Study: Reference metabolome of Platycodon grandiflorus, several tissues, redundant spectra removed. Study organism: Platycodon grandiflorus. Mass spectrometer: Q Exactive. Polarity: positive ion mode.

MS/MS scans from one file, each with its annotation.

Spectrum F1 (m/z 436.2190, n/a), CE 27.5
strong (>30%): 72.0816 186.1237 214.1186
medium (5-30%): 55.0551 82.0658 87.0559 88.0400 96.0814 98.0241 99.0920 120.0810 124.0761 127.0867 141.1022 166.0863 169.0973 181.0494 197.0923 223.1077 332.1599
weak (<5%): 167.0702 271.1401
Likely formula C20H29N5O6 ([M+H]+, ion C20H30N5O6+). Likely class: Polypeptides. (p = 0.97).
Annotated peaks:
- 55.0551 = C4H7+
- 72.0816 = C4H10N+
- 82.0658 = C5H8N+
- 87.0559 = C3H7N2O+
- 88.0400 = C3H6NO2+
- 96.0814 = C6H10N+
- 98.0241 = C4H4NO2+
- 99.0920 = C5H11N2+
- 120.0810 = C8H10N+
- 124.0761 = C7H10NO+
- 127.0867 = C6H11N2O+
- 141.1022 = C7H13N2O+
- 166.0863 = C9H12NO2+
- 169.0973 = C8H13N2O2+
- 181.0494 = C9H9O4+
- 186.1237 = C8H16N3O2+
- 197.0923 = C9H13N2O3+
- 214.1186 = C9H16N3O3+
- 223.1077 = C11H15N2O3+
- 271.1401 = C11H19N4O4+
Ranked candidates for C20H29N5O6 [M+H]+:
- CC(C)C(NC(=O)C(N)CC(N)=O)C(=O)NC(Cc1ccccc1)C(=O)NCC(=O)O (in silico) (21%)
- none of these (79%)

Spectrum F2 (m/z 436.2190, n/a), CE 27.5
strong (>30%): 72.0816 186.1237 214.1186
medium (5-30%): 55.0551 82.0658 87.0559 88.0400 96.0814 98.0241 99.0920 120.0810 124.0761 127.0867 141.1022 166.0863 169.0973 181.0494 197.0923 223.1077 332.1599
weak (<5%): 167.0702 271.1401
Likely formula C20H29N5O6 ([M+H]+, ion C20H30N5O6+). Likely class: Polypeptides. (p = 0.97).
Annotated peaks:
- 55.0551 = C4H7+
- 72.0816 = C4H10N+
- 82.0658 = C5H8N+
- 87.0559 = C3H7N2O+
- 88.0400 = C3H6NO2+
- 96.0814 = C6H10N+
- 98.0241 = C4H4NO2+
- 99.0920 = C5H11N2+
- 120.0810 = C8H10N+
- 124.0761 = C7H10NO+
- 127.0867 = C6H11N2O+
- 141.1022 = C7H13N2O+
- 166.0863 = C9H12NO2+
- 169.0973 = C8H13N2O2+
- 181.0494 = C9H9O4+
- 186.1237 = C8H16N3O2+
- 197.0923 = C9H13N2O3+
- 214.1186 = C9H16N3O3+
- 223.1077 = C11H15N2O3+
- 271.1401 = C11H19N4O4+
Ranked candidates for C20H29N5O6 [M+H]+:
- CC(C)C(NC(=O)C(N)CC(N)=O)C(=O)NC(Cc1ccccc1)C(=O)NCC(=O)O (in silico) (21%)
- none of these (79%)

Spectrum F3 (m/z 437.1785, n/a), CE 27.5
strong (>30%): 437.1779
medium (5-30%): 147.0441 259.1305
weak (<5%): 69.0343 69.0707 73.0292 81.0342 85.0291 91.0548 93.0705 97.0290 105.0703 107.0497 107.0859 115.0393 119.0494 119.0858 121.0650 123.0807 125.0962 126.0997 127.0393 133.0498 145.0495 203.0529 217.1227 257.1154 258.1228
Likely formula C20H30O9 ([M+Na]+, ion C20H30NaO9+). (p = 0.97).
Annotated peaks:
- 69.0343 = C4H5O+
- 69.0707 = C5H9+
- 73.0292 = C3H5O2+
- 81.0342 = C5H5O+
- 85.0291 = C4H5O2+
- 91.0548 = C7H7+
- 93.0705 = C7H9+
- 97.0290 = C5H5O2+
- 105.0703 = C8H9+
- 107.0497 = C7H7O+
- 107.0859 = C8H11+
- 115.0393 = C5H7O3+
- 119.0494 = C8H7O+
- 119.0858 = C9H11+
- 121.0650 = C8H9O+
- 123.0807 = C8H11O+
- 125.0962 = C8H13O+
- 127.0393 = C6H7O3+
- 133.0498 = C5H9O4+
- 145.0495 = C6H9O4+
- 147.0441 = C9H7O2+
- 203.0529 = C6H12NaO6+
- 217.1227 = C14H17O2+
- 257.1154 = C14H18NaO3+
- 258.1228 = C14H19NaO3+•
- 259.1305 = C14H20NaO3+
- 437.1779 = C20H30NaO9+ (precursor)

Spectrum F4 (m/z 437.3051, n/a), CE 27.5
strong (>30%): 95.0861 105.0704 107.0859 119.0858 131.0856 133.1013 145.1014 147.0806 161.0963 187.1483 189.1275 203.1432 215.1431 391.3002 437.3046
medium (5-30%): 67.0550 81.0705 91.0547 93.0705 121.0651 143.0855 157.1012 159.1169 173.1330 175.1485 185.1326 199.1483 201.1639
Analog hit: enoxolone | CC1(C(=O)O)CCC2(C)CCC3(C)C(=CC(=O)C4C5(C)CCC(O)C(C)(C)C5CCC43C)C2C1 | [M+H-H2O]+ | delta -16.0313 | -CH4. 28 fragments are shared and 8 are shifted. Ion formula C29H41O3+. Treat the relationship as a lead only.
Annotated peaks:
- 67.0550 = C5H7+
- 81.0705 = C6H9+
- 91.0547 = C7H7+
- 93.0705 = C7H9+
- 95.0861 = C7H11+
- 105.0704 = C8H9+
- 107.0859 = C8H11+
- 119.0858 = C9H11+
- 121.0651 = C8H9O+
- 131.0856 = C10H11+
- 133.1013 = C10H13+
- 143.0855 = C11H11+
- 145.1014 = C11H13+
- 147.0806 = C10H11O+
- 157.1012 = C12H13+
- 159.1169 = C12H15+
- 161.0963 = C11H13O+
- 173.1330 = C13H17+
- 175.1485 = C13H19+
- 185.1326 = C14H17+
- 187.1483 = C14H19+
- 199.1483 = C15H19+
- 201.1639 = C15H21+
- 391.3002 = C28H39O+ loss of CH2O2
- 437.3046 = C29H41O3+ (precursor)

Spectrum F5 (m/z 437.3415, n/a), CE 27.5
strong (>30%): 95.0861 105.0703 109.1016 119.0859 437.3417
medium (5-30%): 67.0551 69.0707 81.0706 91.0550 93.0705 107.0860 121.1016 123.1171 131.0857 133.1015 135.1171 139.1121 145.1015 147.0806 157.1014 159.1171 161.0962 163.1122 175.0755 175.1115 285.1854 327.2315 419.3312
Composition C30H45O2+; not identified further. Likely class: Prenol lipids. (p = 1.00).
Annotated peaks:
- 67.0551 = C5H7+
- 69.0707 = C5H9+
- 81.0706 = C6H9+
- 91.0550 = C7H7+
- 93.0705 = C7H9+
- 95.0861 = C7H11+
- 105.0703 = C8H9+
- 107.0860 = C8H11+
- 109.1016 = C8H13+
- 119.0859 = C9H11+
- 121.1016 = C9H13+
- 123.1171 = C9H15+
- 131.0857 = C10H11+
- 133.1015 = C10H13+
- 135.1171 = C10H15+
- 139.1121 = C9H15O+
- 145.1015 = C11H13+
- 147.0806 = C10H11O+
- 157.1014 = C12H13+
- 159.1171 = C12H15+
- 161.0962 = C11H13O+
- 163.1122 = C11H15O+
- 175.0755 = C11H11O2+
- 175.1115 = C12H15O+
- 285.1854 = C19H25O2+
- 419.3312 = C30H43O+ loss of H2O
- 437.3417 = C30H45O2+ (precursor)

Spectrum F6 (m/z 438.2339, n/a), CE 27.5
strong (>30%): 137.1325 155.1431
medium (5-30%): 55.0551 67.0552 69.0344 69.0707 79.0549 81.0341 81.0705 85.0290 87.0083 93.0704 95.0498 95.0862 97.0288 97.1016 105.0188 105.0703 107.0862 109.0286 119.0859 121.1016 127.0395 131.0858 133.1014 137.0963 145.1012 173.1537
Likely formula C19H32O10 ([M+NH4]+, ion C19H36NO10+). (p = 0.94).
Annotated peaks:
- 55.0551 = C4H7+
- 67.0552 = C5H7+
- 69.0344 = C4H5O+
- 69.0707 = C5H9+
- 79.0549 = C6H7+
- 81.0341 = C5H5O+
- 81.0705 = C6H9+
- 85.0290 = C4H5O2+
- 87.0083 = C3H3O3+
- 93.0704 = C7H9+
- 95.0498 = C6H7O+
- 95.0862 = C7H11+
- 97.0288 = C5H5O2+
- 97.1016 = C7H13+
- 105.0188 = C3H5O4+
- 105.0703 = C8H9+
- 107.0862 = C8H11+
- 109.0286 = C6H5O2+
- 119.0859 = C9H11+
- 121.1016 = C9H13+
- 127.0395 = C6H7O3+
- 131.0858 = C10H11+
- 133.1014 = C10H13+
- 137.0963 = C9H13O+
- 137.1325 = C10H17+
- 145.1012 = C11H13+
- 155.1431 = C10H19O+
- 173.1537 = C10H21O2+

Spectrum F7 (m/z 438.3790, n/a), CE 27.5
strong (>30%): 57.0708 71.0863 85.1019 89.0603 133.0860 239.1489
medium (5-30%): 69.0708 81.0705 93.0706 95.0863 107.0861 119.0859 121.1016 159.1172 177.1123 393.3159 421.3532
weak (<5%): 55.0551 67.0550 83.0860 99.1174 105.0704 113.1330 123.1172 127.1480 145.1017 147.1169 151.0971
Likely formula C23H48O6 ([M+NH4]+, ion C23H52NO6+). Likely class: Organooxygen compounds. (p = 0.96).
Annotated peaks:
- 55.0551 = C4H7+
- 57.0708 = C4H9+
- 67.0550 = C5H7+
- 69.0708 = C5H9+
- 71.0863 = C5H11+
- 81.0705 = C6H9+
- 83.0860 = C6H11+
- 85.1019 = C6H13+
- 93.0706 = C7H9+
- 95.0863 = C7H11+
- 99.1174 = C7H15+
- 105.0704 = C8H9+
- 107.0861 = C8H11+
- 113.1330 = C8H17+
- 119.0859 = C9H11+
- 121.1016 = C9H13+
- 123.1172 = C9H15+
- 127.1480 = C9H19+
- 145.1017 = C11H13+
- 147.1169 = C11H15+
- 151.0971 = C6H15O4+
- 159.1172 = C12H15+
- 239.1489 = C10H23O6+
- 421.3532 = C23H49O6+ loss of NH3
Ranked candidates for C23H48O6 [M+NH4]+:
- 2-[2-[2-[2-(2-tridecoxyethoxy)ethoxy]ethoxy]ethoxy]ethanol, CCCCCCCCCCCCCOCCOCCOCCOCCOCCO (30%)
- none of these (70%)

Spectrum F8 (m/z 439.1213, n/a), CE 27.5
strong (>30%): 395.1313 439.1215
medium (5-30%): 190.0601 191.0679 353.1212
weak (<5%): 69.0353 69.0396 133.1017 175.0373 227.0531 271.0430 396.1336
Likely formula C18H24O11 ([M+Na]+, ion C18H24NaO11+). (p = 0.94).
Annotated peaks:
- 133.1017 = C10H13+
- 190.0601 = C9H11NaO3+•
- 191.0679 = C9H12NaO3+
- 227.0531 = C8H12NaO6+
- 271.0430 = C9H12NaO8+
- 353.1212 = C15H22NaO8+ loss of C3H2O3
- 395.1313 = C17H24NaO9+ loss of CO2
- 439.1215 = C18H24NaO11+ (precursor)
Ranked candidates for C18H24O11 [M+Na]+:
- COc1cc(C)cc(OC)c1OC1OC(COC(=O)CC(=O)O)C(O)C(O)C1O (in silico) (15%)
- COc1cc(CCO)ccc1OC1OC(COC(=O)CC(=O)O)C(O)C(O)C1O (in silico) (3%)
- none of these (82%)

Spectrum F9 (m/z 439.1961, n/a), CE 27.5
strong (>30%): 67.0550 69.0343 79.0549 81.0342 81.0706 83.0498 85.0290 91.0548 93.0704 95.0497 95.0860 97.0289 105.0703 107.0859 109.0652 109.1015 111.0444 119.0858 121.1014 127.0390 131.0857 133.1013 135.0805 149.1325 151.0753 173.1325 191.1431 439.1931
Composition C22H31O9+; not identified further. (p = 0.98).
Annotated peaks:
- 67.0550 = C5H7+
- 69.0343 = C4H5O+
- 79.0549 = C6H7+
- 81.0342 = C5H5O+
- 81.0706 = C6H9+
- 83.0498 = C5H7O+
- 85.0290 = C4H5O2+
- 91.0548 = C7H7+
- 93.0704 = C7H9+
- 95.0497 = C6H7O+
- 95.0860 = C7H11+
- 97.0289 = C5H5O2+
- 105.0703 = C8H9+
- 107.0859 = C8H11+
- 109.0652 = C7H9O+
- 109.1015 = C8H13+
- 111.0444 = C6H7O2+
- 119.0858 = C9H11+
- 121.1014 = C9H13+
- 127.0390 = C6H7O3+
- 131.0857 = C10H11+
- 133.1013 = C10H13+
- 135.0805 = C9H11O+
- 149.1325 = C11H17+
- 151.0753 = C9H11O2+
- 173.1325 = C13H17+
- 191.1431 = C13H19O+
- 439.1931 = C22H31O9+ (precursor)

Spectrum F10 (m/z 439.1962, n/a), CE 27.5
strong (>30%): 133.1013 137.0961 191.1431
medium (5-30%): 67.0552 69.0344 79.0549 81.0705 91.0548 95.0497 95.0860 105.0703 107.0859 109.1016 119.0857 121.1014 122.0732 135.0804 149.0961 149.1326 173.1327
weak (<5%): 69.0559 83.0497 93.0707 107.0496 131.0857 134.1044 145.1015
Composition C22H31O9+; not identified further. (p = 0.94).
Annotated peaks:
- 67.0552 = C5H7+
- 69.0344 = C4H5O+
- 79.0549 = C6H7+
- 81.0705 = C6H9+
- 91.0548 = C7H7+
- 93.0707 = C7H9+
- 95.0497 = C6H7O+
- 95.0860 = C7H11+
- 105.0703 = C8H9+
- 107.0859 = C8H11+
- 109.1016 = C8H13+
- 119.0857 = C9H11+
- 121.1014 = C9H13+
- 131.0857 = C10H11+
- 133.1013 = C10H13+
- 135.0804 = C9H11O+
- 137.0961 = C9H13O+
- 145.1015 = C11H13+
- 149.0961 = C10H13O+
- 149.1326 = C11H17+
- 173.1327 = C13H17+
- 191.1431 = C13H19O+

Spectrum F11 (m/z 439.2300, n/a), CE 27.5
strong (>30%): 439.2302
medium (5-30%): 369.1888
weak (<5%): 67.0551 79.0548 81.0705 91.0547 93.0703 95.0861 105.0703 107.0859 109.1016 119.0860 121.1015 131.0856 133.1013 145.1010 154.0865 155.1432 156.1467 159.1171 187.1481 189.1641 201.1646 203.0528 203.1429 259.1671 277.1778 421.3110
Likely formula C21H36O8 ([M+Na]+, ion C21H36NaO8+). (p = 0.98).
Annotated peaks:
- 67.0551 = C5H7+
- 79.0548 = C6H7+
- 81.0705 = C6H9+
- 91.0547 = C7H7+
- 93.0703 = C7H9+
- 95.0861 = C7H11+
- 105.0703 = C8H9+
- 107.0859 = C8H11+
- 109.1016 = C8H13+
- 119.0860 = C9H11+
- 121.1015 = C9H13+
- 131.0856 = C10H11+
- 133.1013 = C10H13+
- 145.1010 = C11H13+
- 155.1432 = C10H19O+
- 159.1171 = C12H15+
- 187.1481 = C14H19+
- 189.1641 = C14H21+
- 201.1646 = C15H21+
- 203.0528 = C6H12NaO6+
- 203.1429 = C14H19O+
- 259.1671 = C15H24NaO2+
- 277.1778 = C15H26NaO3+
- 369.1888 = C17H30NaO7+ loss of C4H6O
- 439.2302 = C21H36NaO8+ (precursor)

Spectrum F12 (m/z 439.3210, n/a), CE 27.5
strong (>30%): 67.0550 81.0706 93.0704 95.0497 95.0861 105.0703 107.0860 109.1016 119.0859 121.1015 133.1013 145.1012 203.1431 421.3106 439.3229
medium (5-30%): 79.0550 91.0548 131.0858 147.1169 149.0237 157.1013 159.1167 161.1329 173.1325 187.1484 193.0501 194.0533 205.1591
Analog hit: enoxolone | CC1(C(=O)O)CCC2(C)CCC3(C)C(=CC(=O)C4C5(C)CCC(O)C(C)(C)C5CCC43C)C2C1 | [M+H-H2O]+ | delta -14.0157 | -CH2. 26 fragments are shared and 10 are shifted. Ion formula C29H43O3+. The scaffold is a hypothesis.
Annotated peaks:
- 67.0550 = C5H7+
- 79.0550 = C6H7+
- 81.0706 = C6H9+
- 91.0548 = C7H7+
- 93.0704 = C7H9+
- 95.0497 = C6H7O+
- 95.0861 = C7H11+
- 105.0703 = C8H9+
- 107.0860 = C8H11+
- 109.1016 = C8H13+
- 119.0859 = C9H11+
- 121.1015 = C9H13+
- 131.0858 = C10H11+
- 133.1013 = C10H13+
- 145.1012 = C11H13+
- 147.1169 = C11H15+
- 157.1013 = C12H13+
- 159.1167 = C12H15+
- 161.1329 = C12H17+
- 173.1325 = C13H17+
- 187.1484 = C14H19+
- 203.1431 = C14H19O+
- 421.3106 = C29H41O2+ loss of H2O
- 439.3229 = C29H43O3+ (precursor)

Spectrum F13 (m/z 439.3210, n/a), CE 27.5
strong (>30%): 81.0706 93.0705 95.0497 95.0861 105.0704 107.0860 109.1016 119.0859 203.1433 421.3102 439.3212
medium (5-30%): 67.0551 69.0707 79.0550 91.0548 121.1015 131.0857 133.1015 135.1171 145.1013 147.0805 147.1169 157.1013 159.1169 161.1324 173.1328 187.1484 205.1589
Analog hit: enoxolone | CC1(C(=O)O)CCC2(C)CCC3(C)C(=CC(=O)C4C5(C)CCC(O)C(C)(C)C5CCC43C)C2C1 | [M+H-H2O]+ | delta -14.0157 | -CH2. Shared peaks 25, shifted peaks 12. That gives C29H43O3+. The scaffold is a hypothesis.
Annotated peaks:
- 67.0551 = C5H7+
- 69.0707 = C5H9+
- 79.0550 = C6H7+
- 81.0706 = C6H9+
- 91.0548 = C7H7+
- 93.0705 = C7H9+
- 95.0497 = C6H7O+
- 95.0861 = C7H11+
- 105.0704 = C8H9+
- 107.0860 = C8H11+
- 109.1016 = C8H13+
- 119.0859 = C9H11+
- 121.1015 = C9H13+
- 131.0857 = C10H11+
- 133.1015 = C10H13+
- 135.1171 = C10H15+
- 145.1013 = C11H13+
- 147.0805 = C10H11O+
- 147.1169 = C11H15+
- 157.1013 = C12H13+
- 159.1169 = C12H15+
- 161.1324 = C12H17+
- 173.1328 = C13H17+
- 187.1484 = C14H19+
- 203.1433 = C14H19O+
- 421.3102 = C29H41O2+ loss of H2O
- 439.3212 = C29H43O3+ (precursor)

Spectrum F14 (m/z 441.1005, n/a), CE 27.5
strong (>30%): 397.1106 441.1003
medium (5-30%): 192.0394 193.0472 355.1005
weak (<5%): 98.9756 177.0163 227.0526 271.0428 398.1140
Likely formula C17H22O12 ([M+Na]+, ion C17H22NaO12+). Likely class: Organooxygen compounds. (p = 0.98).
Annotated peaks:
- 177.0163 = C7H6NaO4+
- 192.0394 = C8H9NaO4+•
- 193.0472 = C8H10NaO4+
- 227.0526 = C8H12NaO6+
- 271.0428 = C9H12NaO8+
- 355.1005 = C14H20NaO9+ loss of C3H2O3
- 397.1106 = C16H22NaO10+ loss of CO2
- 441.1003 = C17H22NaO12+ (precursor)
Ranked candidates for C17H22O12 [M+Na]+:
- COc1cc(O)cc(OC)c1OC1OC(COC(=O)CC(=O)O)C(O)C(O)C1O (in silico) (13%)
- COc1cc(OC2OC(COC(=O)CC(=O)O)C(O)C(O)C2O)cc(OC)c1O (in silico) (11%)
- none of these (76%)

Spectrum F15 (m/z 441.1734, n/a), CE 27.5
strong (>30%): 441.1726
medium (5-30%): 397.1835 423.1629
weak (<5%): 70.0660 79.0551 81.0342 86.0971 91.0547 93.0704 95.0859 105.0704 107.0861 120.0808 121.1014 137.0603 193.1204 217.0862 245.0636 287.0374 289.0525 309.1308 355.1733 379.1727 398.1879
Likely formula C19H30O10 ([M+Na]+, ion C19H30NaO10+). (p = 0.94).
Annotated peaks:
- 81.0342 = C5H5O+
- 105.0704 = C8H9+
- 107.0861 = C8H11+
- 137.0603 = C8H9O2+
- 193.1204 = C10H18NaO2+
- 217.0862 = C13H13O3+
- 287.0374 = C9H12NaO9+
- 309.1308 = C14H22NaO6+
- 355.1733 = C16H28NaO7+ loss of C3H2O3
- 379.1727 = C18H28NaO7+ loss of CH2O3
- 397.1835 = C18H30NaO8+ loss of CO2
- 423.1629 = C19H28NaO9+ loss of H2O
- 441.1726 = C19H30NaO10+ (precursor)
Ranked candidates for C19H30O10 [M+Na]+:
- CC(C)C1=CC(OC2OC(COC(=O)CC(=O)O)C(O)C(O)C2O)C(C)(O)CC1 (12%)
- C=CC(C)(O)CCC=C(C)COC1OC(COC(=O)CC(=O)O)C(O)C(O)C1O (in silico) (8%)
- none of these (80%)

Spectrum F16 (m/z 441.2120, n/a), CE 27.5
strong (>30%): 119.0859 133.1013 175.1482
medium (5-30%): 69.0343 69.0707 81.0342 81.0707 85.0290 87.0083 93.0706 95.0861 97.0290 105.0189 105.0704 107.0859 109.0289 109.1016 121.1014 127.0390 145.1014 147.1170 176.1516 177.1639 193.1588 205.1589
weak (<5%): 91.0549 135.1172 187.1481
Composition C22H33O9+; not identified further. (p = 0.97).
Annotated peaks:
- 69.0343 = C4H5O+
- 69.0707 = C5H9+
- 81.0342 = C5H5O+
- 81.0707 = C6H9+
- 85.0290 = C4H5O2+
- 87.0083 = C3H3O3+
- 91.0549 = C7H7+
- 93.0706 = C7H9+
- 95.0861 = C7H11+
- 97.0290 = C5H5O2+
- 105.0189 = C3H5O4+
- 105.0704 = C8H9+
- 107.0859 = C8H11+
- 109.0289 = C6H5O2+
- 109.1016 = C8H13+
- 119.0859 = C9H11+
- 121.1014 = C9H13+
- 127.0390 = C6H7O3+
- 133.1013 = C10H13+
- 135.1172 = C10H15+
- 145.1014 = C11H13+
- 147.1170 = C11H15+
- 175.1482 = C13H19+
- 177.1639 = C13H21+
- 187.1481 = C14H19+
- 193.1588 = C13H21O+
- 205.1589 = C14H21O+

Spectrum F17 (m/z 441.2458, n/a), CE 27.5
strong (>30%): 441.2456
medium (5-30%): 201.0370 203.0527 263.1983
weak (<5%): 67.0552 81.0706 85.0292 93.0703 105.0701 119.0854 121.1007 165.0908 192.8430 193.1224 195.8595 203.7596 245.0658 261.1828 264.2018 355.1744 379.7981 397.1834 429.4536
Likely formula C21H38O8 ([M+Na]+, ion C21H38NaO8+). (p = 0.95).
Annotated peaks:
- 67.0552 = C5H7+
- 81.0706 = C6H9+
- 85.0292 = C4H5O2+
- 93.0703 = C7H9+
- 105.0701 = C8H9+
- 119.0854 = C9H11+
- 121.1007 = C9H13+
- 193.1224 = C12H17O2+
- 201.0370 = C6H10NaO6+
- 203.0527 = C6H12NaO6+
- 245.0658 = C10H13O7+
- 261.1828 = C15H26NaO2+
- 263.1983 = C15H28NaO2+
- 355.1744 = C16H28NaO7+ loss of C5H10O
- 397.1834 = C18H30NaO8+ loss of C3H8
- 441.2456 = C21H38NaO8+ (precursor)

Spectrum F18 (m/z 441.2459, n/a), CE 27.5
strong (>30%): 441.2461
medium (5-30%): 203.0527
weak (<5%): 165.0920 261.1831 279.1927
Likely formula C21H38O8 ([M+Na]+, ion C21H38NaO8+). (p = 0.98).
Annotated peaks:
- 165.0920 = C10H13O2+
- 203.0527 = C6H12NaO6+
- 261.1831 = C15H26NaO2+
- 441.2461 = C21H38NaO8+ (precursor)

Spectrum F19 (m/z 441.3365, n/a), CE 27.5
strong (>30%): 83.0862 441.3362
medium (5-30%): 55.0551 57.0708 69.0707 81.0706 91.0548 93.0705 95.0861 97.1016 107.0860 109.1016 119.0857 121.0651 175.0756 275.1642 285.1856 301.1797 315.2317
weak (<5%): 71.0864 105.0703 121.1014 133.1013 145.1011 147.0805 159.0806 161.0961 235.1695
Composition C29H45O3+; not identified further. Likely class: Steroids and steroid derivatives. (p = 0.93).
Annotated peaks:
- 55.0551 = C4H7+
- 57.0708 = C4H9+
- 69.0707 = C5H9+
- 71.0864 = C5H11+
- 81.0706 = C6H9+
- 83.0862 = C6H11+
- 91.0548 = C7H7+
- 93.0705 = C7H9+
- 95.0861 = C7H11+
- 97.1016 = C7H13+
- 105.0703 = C8H9+
- 107.0860 = C8H11+
- 109.1016 = C8H13+
- 119.0857 = C9H11+
- 121.0651 = C8H9O+
- 121.1014 = C9H13+
- 133.1013 = C10H13+
- 145.1011 = C11H13+
- 147.0805 = C10H11O+
- 159.0806 = C11H11O+
- 161.0961 = C11H13O+
- 175.0756 = C11H11O2+
- 235.1695 = C15H23O2+
- 275.1642 = C17H23O3+
- 285.1856 = C19H25O2+
- 301.1797 = C19H25O3+
- 315.2317 = C21H31O2+
- 441.3362 = C29H45O3+ (precursor)

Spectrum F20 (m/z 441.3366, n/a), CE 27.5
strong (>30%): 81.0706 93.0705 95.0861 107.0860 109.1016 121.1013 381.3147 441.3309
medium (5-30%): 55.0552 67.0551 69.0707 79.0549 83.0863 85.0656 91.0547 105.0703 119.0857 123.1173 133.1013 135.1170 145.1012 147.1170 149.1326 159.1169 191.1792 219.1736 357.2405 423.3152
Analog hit: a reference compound | C=C(C)C1CCC2(COC(C)=O)CCC3(C)C(CCC4C5(C)CCC(=O)C(C)(C)C5CCC43C)C12 | [M+H]+ | delta -42.0470 | -C3H6. (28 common, 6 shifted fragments) So [M+H]+ of C29H44O3. The link is tentative.
Annotated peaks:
- 55.0552 = C4H7+
- 67.0551 = C5H7+
- 69.0707 = C5H9+
- 79.0549 = C6H7+
- 81.0706 = C6H9+
- 83.0863 = C6H11+
- 85.0656 = C5H9O+
- 91.0547 = C7H7+
- 93.0705 = C7H9+
- 95.0861 = C7H11+
- 105.0703 = C8H9+
- 107.0860 = C8H11+
- 109.1016 = C8H13+
- 119.0857 = C9H11+
- 121.1013 = C9H13+
- 123.1173 = C9H15+
- 133.1013 = C10H13+
- 135.1170 = C10H15+
- 145.1012 = C11H13+
- 147.1170 = C11H15+
- 149.1326 = C11H17+
- 159.1169 = C12H15+

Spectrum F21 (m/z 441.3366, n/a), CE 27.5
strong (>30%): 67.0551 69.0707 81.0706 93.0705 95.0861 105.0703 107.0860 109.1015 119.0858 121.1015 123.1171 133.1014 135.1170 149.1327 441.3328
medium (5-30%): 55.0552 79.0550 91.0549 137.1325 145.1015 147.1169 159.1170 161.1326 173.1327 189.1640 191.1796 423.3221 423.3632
Level 3: related to the [M+H-H2O]+ ion of Ursolic acid, CC1CCC2(C(=O)O)CCC3(C)C(=CCC4C5(C)CCC(O)C(C)(C)C5CCC43C)C2C1C, with +O -CH2 (+1.9793 Da). (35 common, 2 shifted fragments) Ion formula C29H45O3+. The formula is firmer than the structure.
Annotated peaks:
- 55.0552 = C4H7+
- 67.0551 = C5H7+
- 69.0707 = C5H9+
- 79.0550 = C6H7+
- 81.0706 = C6H9+
- 91.0549 = C7H7+
- 93.0705 = C7H9+
- 95.0861 = C7H11+
- 105.0703 = C8H9+
- 107.0860 = C8H11+
- 109.1015 = C8H13+
- 119.0858 = C9H11+
- 121.1015 = C9H13+
- 123.1171 = C9H15+
- 133.1014 = C10H13+
- 135.1170 = C10H15+
- 137.1325 = C10H17+
- 145.1015 = C11H13+
- 147.1169 = C11H15+
- 149.1327 = C11H17+
- 159.1170 = C12H15+
- 161.1326 = C12H17+
- 173.1327 = C13H17+
- 189.1640 = C14H21+
- 191.1796 = C14H23+
- 441.3328 = C29H45O3+ (precursor)

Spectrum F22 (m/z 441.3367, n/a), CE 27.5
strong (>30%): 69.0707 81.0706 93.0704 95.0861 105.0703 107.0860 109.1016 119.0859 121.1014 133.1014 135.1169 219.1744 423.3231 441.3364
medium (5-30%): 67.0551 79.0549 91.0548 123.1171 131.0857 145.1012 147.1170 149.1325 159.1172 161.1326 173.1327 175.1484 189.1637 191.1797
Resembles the [M+H-H2O]+ spectrum of enoxolone (CC1(C(=O)O)CCC2(C)CCC3(C)C(=CC(=O)C4C5(C)CCC(O)C(C)(C)C5CCC43C)C2C1, m/z 453.3363); the precursor differs by -C. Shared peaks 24, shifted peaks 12. Ion formula C29H45O3+. Treat the relationship as a lead only.
Annotated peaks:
- 67.0551 = C5H7+
- 69.0707 = C5H9+
- 79.0549 = C6H7+
- 81.0706 = C6H9+
- 91.0548 = C7H7+
- 93.0704 = C7H9+
- 95.0861 = C7H11+
- 105.0703 = C8H9+
- 107.0860 = C8H11+
- 109.1016 = C8H13+
- 119.0859 = C9H11+
- 121.1014 = C9H13+
- 123.1171 = C9H15+
- 131.0857 = C10H11+
- 133.1014 = C10H13+
- 135.1169 = C10H15+
- 145.1012 = C11H13+
- 147.1170 = C11H15+
- 149.1325 = C11H17+
- 159.1172 = C12H15+
- 161.1326 = C12H17+
- 173.1327 = C13H17+
- 175.1484 = C13H19+
- 189.1637 = C14H21+
- 441.3364 = C29H45O3+ (precursor)
